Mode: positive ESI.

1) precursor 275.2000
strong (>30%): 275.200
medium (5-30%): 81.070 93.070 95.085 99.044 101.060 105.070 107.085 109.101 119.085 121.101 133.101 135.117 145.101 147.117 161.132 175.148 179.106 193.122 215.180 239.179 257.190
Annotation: Ion formula C18H27O2+; adduct and structure open. Confidence 1.00. It comes off at 308 s.
Peak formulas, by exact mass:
- m/z 275.200 precursor
- m/z 257.190 C18H25O+ (loss of H2O)
- m/z 239.179 C18H23+ (loss of 2 H2O)
- m/z 215.180 C16H23+ (loss of C2H4O2)
- m/z 193.122 C12H17O2+ (loss of C6H10)
- m/z 179.106 C11H15O2+ (loss of C7H12)
- m/z 175.148 C13H19+ (loss of C5H8O2)
- m/z 161.132 C12H17+ (loss of C6H10O2)
- m/z 147.117 C11H15+ (loss of C7H12O2)
- m/z 145.101 C11H13+ (loss of C7H14O2)
- m/z 135.117 C10H15+ (loss of C8H12O2)
- m/z 133.101 C10H13+ (loss of C8H14O2)
- m/z 121.101 C9H13+ (loss of C9H14O2)
- m/z 119.085 C9H11+ (loss of C9H16O2)
- m/z 109.101 C8H13+ (loss of C10H14O2)
- m/z 107.085 C8H11+ (loss of C10H16O2)
- m/z 105.070 C8H9+ (loss of C10H18O2)
- m/z 101.060 C5H9O2+ (loss of C13H18)
- m/z 99.044 C5H7O2+ (loss of C13H20)
- m/z 95.085 C7H11+ (loss of C11H16O2)
- m/z 93.070 C7H9+ (loss of C11H18O2)
- m/z 81.070 C6H9+ (loss of C12H18O2)

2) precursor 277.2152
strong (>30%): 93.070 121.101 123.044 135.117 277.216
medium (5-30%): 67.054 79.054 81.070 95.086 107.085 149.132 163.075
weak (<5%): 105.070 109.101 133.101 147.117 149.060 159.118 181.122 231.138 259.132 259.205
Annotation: Ion formula C18H29O2+; adduct and structure open. Confidence 1.00. It comes off at 304 s.
Peak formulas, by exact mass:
- m/z 277.216 precursor
- m/z 163.075 C10H11O2+ (loss of C8H18)
- m/z 149.132 C11H17+ (loss of C7H12O2)
- m/z 135.117 C10H15+ (loss of C8H14O2)
- m/z 123.044 C7H7O2+ (loss of C11H22)
- m/z 121.101 C9H13+ (loss of C9H16O2)
- m/z 107.085 C8H11+ (loss of C10H18O2)
- m/z 105.070 C8H9+ (loss of C10H20O2)
- m/z 95.086 C7H11+ (loss of C11H18O2)
- m/z 93.070 C7H9+ (loss of C11H20O2)
- m/z 81.070 C6H9+ (loss of C12H20O2)
- m/z 79.054 C6H7+ (loss of C12H22O2)
- m/z 67.054 C5H7+

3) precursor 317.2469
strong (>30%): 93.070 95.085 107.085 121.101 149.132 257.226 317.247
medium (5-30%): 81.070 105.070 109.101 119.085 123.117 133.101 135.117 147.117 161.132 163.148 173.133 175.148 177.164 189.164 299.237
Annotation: Ion formula C21H33O2+; adduct and structure open. Confidence 1.00. It comes off at 317 s.
Peak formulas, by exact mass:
- m/z 317.247 precursor
- m/z 299.237 C21H31O+ (loss of H2O)
- m/z 257.226 C19H29+ (loss of C2H4O2)
- m/z 189.164 C14H21+ (loss of C7H12O2)
- m/z 177.164 C13H21+ (loss of C8H12O2)
- m/z 175.148 C13H19+ (loss of C8H14O2)
- m/z 173.133 C13H17+ (loss of C8H16O2)
- m/z 163.148 C12H19+ (loss of C9H14O2)
- m/z 161.132 C12H17+ (loss of C9H16O2)
- m/z 149.132 C11H17+ (loss of C10H16O2)
- m/z 147.117 C11H15+ (loss of C10H18O2)
- m/z 135.117 C10H15+ (loss of C11H18O2)
- m/z 133.101 C10H13+ (loss of C11H20O2)
- m/z 123.117 C9H15+ (loss of C12H18O2)
- m/z 121.101 C9H13+ (loss of C12H20O2)
- m/z 119.085 C9H11+ (loss of C12H22O2)
- m/z 109.101 C8H13+
- m/z 107.085 C8H11+
- m/z 105.070 C8H9+
- m/z 95.085 C7H11+
- m/z 93.070 C7H9+
- m/z 81.070 C6H9+

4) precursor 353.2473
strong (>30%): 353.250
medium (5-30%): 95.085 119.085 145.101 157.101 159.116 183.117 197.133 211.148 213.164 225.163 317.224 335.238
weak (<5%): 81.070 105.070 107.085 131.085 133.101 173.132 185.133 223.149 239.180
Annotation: Not annotated. It comes off at 294 s.

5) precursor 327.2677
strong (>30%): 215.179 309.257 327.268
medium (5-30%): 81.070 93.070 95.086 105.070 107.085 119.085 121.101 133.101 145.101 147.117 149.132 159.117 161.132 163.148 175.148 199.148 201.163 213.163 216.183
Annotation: Ion formula C23H35O+; adduct and structure open. Confidence 0.96. It comes off at 308 s.
Peak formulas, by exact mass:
- m/z 327.268 precursor
- m/z 309.257 C23H33+ (loss of H2O)
- m/z 215.179 C16H23+ (loss of C7H12O)
- m/z 213.163 C16H21+ (loss of C7H14O)
- m/z 201.163 C15H21+ (loss of C8H14O)
- m/z 199.148 C15H19+ (loss of C8H16O)
- m/z 175.148 C13H19+ (loss of C10H16O)
- m/z 163.148 C12H19+ (loss of C11H16O)
- m/z 161.132 C12H17+ (loss of C11H18O)
- m/z 159.117 C12H15+ (loss of C11H20O)
- m/z 149.132 C11H17+ (loss of C12H18O)
- m/z 147.117 C11H15+ (loss of C12H20O)
- m/z 145.101 C11H13+ (loss of C12H22O)
- m/z 133.101 C10H13+ (loss of C13H22O)
- m/z 121.101 C9H13+
- m/z 119.085 C9H11+
- m/z 107.085 C8H11+
- m/z 105.070 C8H9+
- m/z 95.086 C7H11+
- m/z 93.070 C7H9+
- m/z 81.070 C6H9+

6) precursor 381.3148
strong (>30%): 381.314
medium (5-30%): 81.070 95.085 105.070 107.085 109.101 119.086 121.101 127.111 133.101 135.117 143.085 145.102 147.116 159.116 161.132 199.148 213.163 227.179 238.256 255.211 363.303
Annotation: Ion formula C27H41O+; adduct and structure open. Class: Steroids and steroid derivatives. Confidence 0.99. It comes off at 306 s.
Candidates, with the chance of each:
- Secalciferol, C=C1CCC(O)CC1=CC=C1CCCC2(C)C1CCC2C(C)CCC(O)C(C)(C)O as [M+H-2H2O]+, p=0.07
- CC(C)C(=O)C=CC(C)C1CCC2C3=CC=C4CCCCC4(C)C3CCC21C as [M+H]+, p=0.04
- C=C(C)CC=CC(C)C1CCC2C3=CC=C4CC(O)CCC4(C)C3CCC21C as [M+H]+, p=0.04
- CC(C)C(=O)CCC(C)C1CCC2C3CCC4CC(=O)CCC4(C)C3CC(O)C12C as [M+H-2H2O]+ (in silico), p=0.04
- not listed, p=0.81
Peak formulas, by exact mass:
- m/z 381.314 precursor
- m/z 363.303 C27H39+ (loss of H2O)
- m/z 255.211 C19H27+ (loss of C8H14O)
- m/z 227.179 C17H23+ (loss of C10H18O)
- m/z 213.163 C16H21+ (loss of C11H20O)
- m/z 199.148 C15H19+ (loss of C12H22O)
- m/z 161.132 C12H17+
- m/z 159.116 C12H15+
- m/z 147.116 C11H15+
- m/z 145.102 C11H13+
- m/z 143.085 C11H11+
- m/z 135.117 C10H15+
- m/z 133.101 C10H13+
- m/z 127.111 C8H15O+
- m/z 121.101 C9H13+
- m/z 119.086 C9H11+
- m/z 109.101 C8H13+
- m/z 107.085 C8H11+
- m/z 105.070 C8H9+
- m/z 95.085 C7H11+
- m/z 81.070 C6H9+

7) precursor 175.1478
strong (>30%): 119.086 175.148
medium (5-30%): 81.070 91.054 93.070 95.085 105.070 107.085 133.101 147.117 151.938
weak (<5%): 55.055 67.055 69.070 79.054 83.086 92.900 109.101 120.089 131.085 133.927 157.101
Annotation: Ion formula C13H19+; adduct and structure open. Confidence 1.00. It comes off at 308 s.
Peak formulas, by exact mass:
- m/z 175.148 precursor
- m/z 147.117 C11H15+ (loss of C2H4)
- m/z 133.101 C10H13+ (loss of C3H6)
- m/z 119.086 C9H11+ (loss of C4H8)
- m/z 109.101 C8H13+ (loss of C5H6)
- m/z 107.085 C8H11+ (loss of C5H8)
- m/z 105.070 C8H9+ (loss of C5H10)
- m/z 95.085 C7H11+ (loss of C6H8)
- m/z 93.070 C7H9+ (loss of C6H10)
- m/z 91.054 C7H7+ (loss of C6H12)
- m/z 83.086 C6H11+ (loss of C7H8)
- m/z 81.070 C6H9+ (loss of C7H10)
- m/z 79.054 C6H7+ (loss of C7H12)
- m/z 69.070 C5H9+ (loss of C8H10)
- m/z 67.055 C5H7+ (loss of C8H12)

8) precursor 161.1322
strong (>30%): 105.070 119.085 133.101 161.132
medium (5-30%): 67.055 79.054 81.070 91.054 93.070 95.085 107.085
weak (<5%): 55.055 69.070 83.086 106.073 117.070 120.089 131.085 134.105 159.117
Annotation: Ion formula C12H17+; adduct and structure open. Confidence 0.99. It comes off at 307 s.
Peak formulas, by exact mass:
- m/z 161.132 precursor
- m/z 133.101 C10H13+ (loss of C2H4)
- m/z 119.085 C9H11+ (loss of C3H6)
- m/z 107.085 C8H11+ (loss of C4H6)
- m/z 105.070 C8H9+ (loss of C4H8)
- m/z 95.085 C7H11+ (loss of C5H6)
- m/z 93.070 C7H9+ (loss of C5H8)
- m/z 91.054 C7H7+ (loss of C5H10)
- m/z 81.070 C6H9+ (loss of C6H8)
- m/z 79.054 C6H7+ (loss of C6H10)
- m/z 69.070 C5H9+ (loss of C7H8)
- m/z 67.055 C5H7+ (loss of C7H10)
- m/z 55.055 C4H7+ (loss of C8H10)

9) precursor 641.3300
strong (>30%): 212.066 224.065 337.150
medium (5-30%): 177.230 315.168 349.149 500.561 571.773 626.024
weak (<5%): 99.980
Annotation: Unassigned. It comes off at 310 s.

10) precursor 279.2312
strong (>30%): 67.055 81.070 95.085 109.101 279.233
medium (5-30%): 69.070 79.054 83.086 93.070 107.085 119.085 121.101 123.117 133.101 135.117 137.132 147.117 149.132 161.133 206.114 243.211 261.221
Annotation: Ion formula C18H31O2+; adduct and structure open. Class: Fatty Acyls. Confidence 1.00. It comes off at 318 s.
Peak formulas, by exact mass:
- m/z 279.233 precursor
- m/z 261.221 C18H29O+ (loss of H2O)
- m/z 243.211 C18H27+ (loss of 2 H2O)
- m/z 161.133 C12H17+ (loss of C6H14O2)
- m/z 149.132 C11H17+ (loss of C7H14O2)
- m/z 147.117 C11H15+ (loss of C7H16O2)
- m/z 137.132 C10H17+ (loss of C8H14O2)
- m/z 135.117 C10H15+ (loss of C8H16O2)
- m/z 133.101 C10H13+ (loss of C8H18O2)
- m/z 123.117 C9H15+ (loss of C9H16O2)
- m/z 121.101 C9H13+ (loss of C9H18O2)
- m/z 119.085 C9H11+ (loss of C9H20O2)
- m/z 109.101 C8H13+ (loss of C10H18O2)
- m/z 107.085 C8H11+ (loss of C10H20O2)
- m/z 95.085 C7H11+ (loss of C11H20O2)
- m/z 93.070 C7H9+ (loss of C11H22O2)
- m/z 83.086 C6H11+ (loss of C12H20O2)
- m/z 81.070 C6H9+ (loss of C12H22O2)
- m/z 79.054 C6H7+
- m/z 69.070 C5H9+
- m/z 67.055 C5H7+

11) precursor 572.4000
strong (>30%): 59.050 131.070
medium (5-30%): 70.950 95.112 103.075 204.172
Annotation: C27H58NO11+; most likely C27H54O11 as [M+NH4]+. No structure assigned. Confidence 0.98. It comes off at 297 s.
Candidates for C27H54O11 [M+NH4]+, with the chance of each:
- CC(O)COC(C)COC(C)COC(C)COC(C)COC(C)COC(C)COC(C)COC(C)C(=O)O (in silico), p=0.10
- CC(O)COC(C)COC(C)COC(C)C(=O)OC(C)COC(C)COC(C)COC(C)COC(C)CO, p=0.08
- CC(O)COC(C)COC(C)COC(C)COC(C)COC(C)COC(C)COC(C)COCCC(=O)O, p=0.07
- not listed, p=0.75
Peak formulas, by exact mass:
- m/z 131.070 C6H11O3+
- m/z 103.075 C5H11O2+
- m/z 59.050 C3H7O+

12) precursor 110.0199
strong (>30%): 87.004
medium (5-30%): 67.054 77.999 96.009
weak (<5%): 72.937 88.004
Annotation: Not annotated. It comes off at 311 s.

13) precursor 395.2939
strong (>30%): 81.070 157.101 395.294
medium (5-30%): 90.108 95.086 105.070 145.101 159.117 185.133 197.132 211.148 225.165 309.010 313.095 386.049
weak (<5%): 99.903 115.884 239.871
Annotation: Ion formula C27H39O2+; adduct and structure open. Confidence 0.99. It comes off at 314 s.
Peak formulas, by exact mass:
- m/z 395.294 precursor
- m/z 211.148 C16H19+ (loss of C11H20O2)
- m/z 197.132 C15H17+ (loss of C12H22O2)
- m/z 185.133 C14H17+
- m/z 159.117 C12H15+
- m/z 157.101 C12H13+
- m/z 145.101 C11H13+
- m/z 105.070 C8H9+
- m/z 95.086 C7H11+
- m/z 81.070 C6H9+

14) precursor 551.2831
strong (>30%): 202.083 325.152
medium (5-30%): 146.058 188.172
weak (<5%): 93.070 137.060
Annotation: Unassigned. It comes off at 314 s.

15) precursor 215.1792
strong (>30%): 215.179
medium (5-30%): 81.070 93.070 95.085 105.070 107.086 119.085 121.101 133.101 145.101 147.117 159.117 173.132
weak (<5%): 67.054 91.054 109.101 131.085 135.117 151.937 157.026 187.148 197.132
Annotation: Ion formula C16H23+; adduct and structure open. Confidence 1.00. It comes off at 306 s.
Peak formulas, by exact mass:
- m/z 215.179 precursor
- m/z 187.148 C14H19+ (loss of C2H4)
- m/z 173.132 C13H17+ (loss of C3H6)
- m/z 159.117 C12H15+ (loss of C4H8)
- m/z 147.117 C11H15+ (loss of C5H8)
- m/z 145.101 C11H13+ (loss of C5H10)
- m/z 135.117 C10H15+ (loss of C6H8)
- m/z 133.101 C10H13+ (loss of C6H10)
- m/z 131.085 C10H11+ (loss of C6H12)
- m/z 121.101 C9H13+ (loss of C7H10)
- m/z 119.085 C9H11+ (loss of C7H12)
- m/z 109.101 C8H13+ (loss of C8H10)
- m/z 107.086 C8H11+ (loss of C8H12)
- m/z 105.070 C8H9+ (loss of C8H14)
- m/z 95.085 C7H11+ (loss of C9H12)
- m/z 93.070 C7H9+ (loss of C9H14)
- m/z 91.054 C7H7+ (loss of C9H16)
- m/z 81.070 C6H9+ (loss of C10H14)
- m/z 67.054 C5H7+ (loss of C11H16)

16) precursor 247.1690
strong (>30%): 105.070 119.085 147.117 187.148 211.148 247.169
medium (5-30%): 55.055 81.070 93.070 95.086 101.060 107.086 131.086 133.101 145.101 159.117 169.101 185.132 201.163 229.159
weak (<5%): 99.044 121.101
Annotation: Ion formula C16H23O2+; adduct and structure open. Confidence 1.00. It comes off at 306 s.
Peak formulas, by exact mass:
- m/z 247.169 precursor
- m/z 229.159 C16H21O+ (loss of H2O)
- m/z 211.148 C16H19+ (loss of 2 H2O)
- m/z 201.163 C15H21+ (loss of CH2O2)
- m/z 187.148 C14H19+ (loss of C2H4O2)
- m/z 185.132 C14H17+ (loss of C2H6O2)
- m/z 169.101 C13H13+ (loss of C3H10O2)
- m/z 159.117 C12H15+ (loss of C4H8O2)
- m/z 147.117 C11H15+ (loss of C5H8O2)
- m/z 145.101 C11H13+ (loss of C5H10O2)
- m/z 133.101 C10H13+ (loss of C6H10O2)
- m/z 131.086 C10H11+ (loss of C6H12O2)
- m/z 121.101 C9H13+ (loss of C7H10O2)
- m/z 119.085 C9H11+ (loss of C7H12O2)
- m/z 107.086 C8H11+ (loss of C8H12O2)
- m/z 105.070 C8H9+ (loss of C8H14O2)
- m/z 101.060 C5H9O2+ (loss of C11H14)
- m/z 99.044 C5H7O2+ (loss of C11H16)
- m/z 95.086 C7H11+ (loss of C9H12O2)
- m/z 93.070 C7H9+ (loss of C9H14O2)
- m/z 81.070 C6H9+ (loss of C10H14O2)
- m/z 55.055 C4H7+ (loss of C12H16O2)

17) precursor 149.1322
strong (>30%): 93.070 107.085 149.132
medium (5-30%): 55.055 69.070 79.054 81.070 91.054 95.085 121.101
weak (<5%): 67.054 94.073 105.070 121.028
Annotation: Ion formula C11H17+; adduct and structure open. Confidence 1.00. It comes off at 293 s.
Peak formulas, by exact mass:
- m/z 149.132 precursor
- m/z 121.101 C9H13+ (loss of C2H4)
- m/z 107.085 C8H11+ (loss of C3H6)
- m/z 95.085 C7H11+ (loss of C4H6)
- m/z 93.070 C7H9+ (loss of C4H8)
- m/z 91.054 C7H7+ (loss of C4H10)
- m/z 81.070 C6H9+ (loss of C5H8)
- m/z 79.054 C6H7+ (loss of C5H10)
- m/z 69.070 C5H9+ (loss of C6H8)
- m/z 67.054 C5H7+ (loss of C6H10)
- m/z 55.055 C4H7+ (loss of C7H10)

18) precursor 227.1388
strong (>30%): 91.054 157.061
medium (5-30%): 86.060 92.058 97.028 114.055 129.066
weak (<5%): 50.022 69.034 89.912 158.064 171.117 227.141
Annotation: C11H19N2O3+; most likely C11H18N2O3 as [M+H]+. No structure assigned. Class: Azolidines. Confidence 0.97. It comes off at 302 s.
Candidates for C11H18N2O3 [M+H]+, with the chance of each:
- pentobarbital, CCCC(C)C1(CC)C(=O)NC(=O)NC1=O, p=0.30
- 5-ethyl-5-pentan-3-yl-1,3-diazinane-2,4,6-trione, CCC(CC)C1(CC)C(=O)NC(=O)NC1=O, p=0.07
- Amobarbital, CCC1(CCC(C)C)C(=O)N=C(O)NC1=O, p=0.04
- 5-ethyl-5-(2-methylbutan-2-yl)-1,3-diazinane-2,4,6-trione, CCC(C)(C)C1(CC)C(=O)NC(=O)NC1=O, p=0.03
- not listed, p=0.56
Peak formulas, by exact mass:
- m/z 227.141 precursor
- m/z 157.061 C6H9N2O3+ (loss of C5H10)
- m/z 129.066 C5H9N2O2+ (loss of C6H10O)
- m/z 114.055 C5H8NO2+ (loss of C6H11NO)
- m/z 97.028 C5H5O2+ (loss of C6H14N2O)
- m/z 91.054 C7H7+ (loss of C4H12N2O3)
- m/z 86.060 C4H8NO+ (loss of C7H11NO2)

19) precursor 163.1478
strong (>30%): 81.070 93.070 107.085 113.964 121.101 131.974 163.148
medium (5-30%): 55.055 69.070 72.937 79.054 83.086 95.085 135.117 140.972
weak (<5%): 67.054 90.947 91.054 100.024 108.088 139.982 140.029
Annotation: Ion formula C12H19+; adduct and structure open. Confidence 0.99. It comes off at 294 s.
Peak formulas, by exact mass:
- m/z 163.148 precursor
- m/z 135.117 C10H15+ (loss of C2H4)
- m/z 121.101 C9H13+ (loss of C3H6)
- m/z 107.085 C8H11+ (loss of C4H8)
- m/z 95.085 C7H11+ (loss of C5H8)
- m/z 93.070 C7H9+ (loss of C5H10)
- m/z 83.086 C6H11+ (loss of C6H8)
- m/z 81.070 C6H9+ (loss of C6H10)
- m/z 79.054 C6H7+ (loss of C6H12)
- m/z 69.070 C5H9+ (loss of C7H10)
- m/z 67.054 C5H7+ (loss of C7H12)
- m/z 55.055 C4H7+ (loss of C8H12)

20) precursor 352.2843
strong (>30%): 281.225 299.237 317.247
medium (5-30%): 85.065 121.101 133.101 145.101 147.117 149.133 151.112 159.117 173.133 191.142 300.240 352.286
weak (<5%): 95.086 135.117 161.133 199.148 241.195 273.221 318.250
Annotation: Ion formula C21H38NO3+; adduct and structure open. Confidence 1.00. It comes off at 321 s.
Candidates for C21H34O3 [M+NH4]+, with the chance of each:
- CC(=O)C1CCC2C3CC(O)C4CC(O)CCC4(C)C3CCC12C, p=0.43
- 5alpha-pregnan-3alpha,11beta-diol-20-one, CC(=O)C1CCC2C3CCC4CC(O)CCC4(C)C3C(O)CC12C, p=0.23
- 3alpha,12alpha-Dihydroxy-5beta-pregnan-20-one, CC(=O)C1CCC2C3CCC4CC(O)CCC4(C)C3CC(O)C12C, p=0.05
- 3beta,14beta-dihydroxy-5beta-pregnane-20-one, CC(=O)C1CCC2(O)C3CCC4CC(O)CCC4(C)C3CCC12C, p=0.03
- CC(=O)C1CCC2C3C(O)CC4CC(O)CCC4(C)C3CCC12C, p=0.03
- not listed, p=0.23
Peak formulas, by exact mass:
- m/z 352.286 precursor
- m/z 317.247 C21H33O2+ (loss of H2O + NH3)
- m/z 299.237 C21H31O+ (loss of 2 H2O + NH3)
- m/z 281.225 C21H29+ (loss of H9NO3)
- m/z 191.142 C13H19O+ (loss of C8H19NO2)
- m/z 173.133 C13H17+ (loss of C8H21NO3)
- m/z 159.117 C12H15+ (loss of C9H23NO3)
- m/z 151.112 C10H15O+
- m/z 149.133 C11H17+
- m/z 147.117 C11H15+
- m/z 145.101 C11H13+
- m/z 135.117 C10H15+
- m/z 133.101 C10H13+
- m/z 121.101 C9H13+
- m/z 95.086 C7H11+
- m/z 85.065 C5H9O+

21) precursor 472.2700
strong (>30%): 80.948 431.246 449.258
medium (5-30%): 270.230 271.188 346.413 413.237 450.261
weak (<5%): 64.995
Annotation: Not annotated. It comes off at 309 s.

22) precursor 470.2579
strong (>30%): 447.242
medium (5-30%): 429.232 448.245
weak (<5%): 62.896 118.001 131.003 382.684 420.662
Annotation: Not annotated. It comes off at 316 s.

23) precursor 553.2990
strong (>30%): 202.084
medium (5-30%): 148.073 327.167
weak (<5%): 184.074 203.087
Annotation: No confident match or formula. It comes off at 317 s.

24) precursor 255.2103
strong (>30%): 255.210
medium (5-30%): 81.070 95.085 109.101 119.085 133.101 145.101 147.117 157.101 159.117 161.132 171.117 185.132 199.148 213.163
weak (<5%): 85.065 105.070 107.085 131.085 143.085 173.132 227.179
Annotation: Ion formula C19H27+; adduct and structure open. Confidence 1.00. It comes off at 304 s.
Peak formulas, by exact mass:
- m/z 255.210 precursor
- m/z 227.179 C17H23+ (loss of C2H4)
- m/z 213.163 C16H21+ (loss of C3H6)
- m/z 199.148 C15H19+ (loss of C4H8)
- m/z 185.132 C14H17+ (loss of C5H10)
- m/z 173.132 C13H17+ (loss of C6H10)
- m/z 171.117 C13H15+ (loss of C6H12)
- m/z 161.132 C12H17+ (loss of C7H10)
- m/z 159.117 C12H15+ (loss of C7H12)
- m/z 157.101 C12H13+ (loss of C7H14)
- m/z 147.117 C11H15+ (loss of C8H12)
- m/z 145.101 C11H13+ (loss of C8H14)
- m/z 143.085 C11H11+ (loss of C8H16)
- m/z 133.101 C10H13+ (loss of C9H14)
- m/z 131.085 C10H11+ (loss of C9H16)
- m/z 119.085 C9H11+ (loss of C10H16)
- m/z 109.101 C8H13+ (loss of C11H14)
- m/z 107.085 C8H11+ (loss of C11H16)
- m/z 105.070 C8H9+ (loss of C11H18)
- m/z 95.085 C7H11+ (loss of C12H16)
- m/z 81.070 C6H9+ (loss of C13H18)

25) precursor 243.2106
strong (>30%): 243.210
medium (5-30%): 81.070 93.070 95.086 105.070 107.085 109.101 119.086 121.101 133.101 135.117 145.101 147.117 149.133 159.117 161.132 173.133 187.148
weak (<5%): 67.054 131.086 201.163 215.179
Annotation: Ion formula C18H27+; adduct and structure open. Confidence 1.00. It comes off at 309 s.
Peak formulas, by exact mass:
- m/z 243.210 precursor
- m/z 215.179 C16H23+ (loss of C2H4)
- m/z 201.163 C15H21+ (loss of C3H6)
- m/z 187.148 C14H19+ (loss of C4H8)
- m/z 173.133 C13H17+ (loss of C5H10)
- m/z 161.132 C12H17+ (loss of C6H10)
- m/z 159.117 C12H15+ (loss of C6H12)
- m/z 149.133 C11H17+ (loss of C7H10)
- m/z 147.117 C11H15+ (loss of C7H12)
- m/z 145.101 C11H13+ (loss of C7H14)
- m/z 135.117 C10H15+ (loss of C8H12)
- m/z 133.101 C10H13+ (loss of C8H14)
- m/z 131.086 C10H11+ (loss of C8H16)
- m/z 121.101 C9H13+ (loss of C9H14)
- m/z 119.086 C9H11+ (loss of C9H16)
- m/z 109.101 C8H13+ (loss of C10H14)
- m/z 107.085 C8H11+ (loss of C10H16)
- m/z 105.070 C8H9+ (loss of C10H18)
- m/z 95.086 C7H11+ (loss of C11H16)
- m/z 93.070 C7H9+ (loss of C11H18)
- m/z 81.070 C6H9+ (loss of C12H18)
- m/z 67.054 C5H7+ (loss of C13H20)

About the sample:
Organism: Rattus norvegicus
Mass spectrometer: Q Exactive
Sample metadata: method: C18 reverse phase, positive mode, Q Exactive; setting: site NY; extract: 50% MeOH; material: cecum
Dataset: CMI - SEED - Cecum Metabolomics
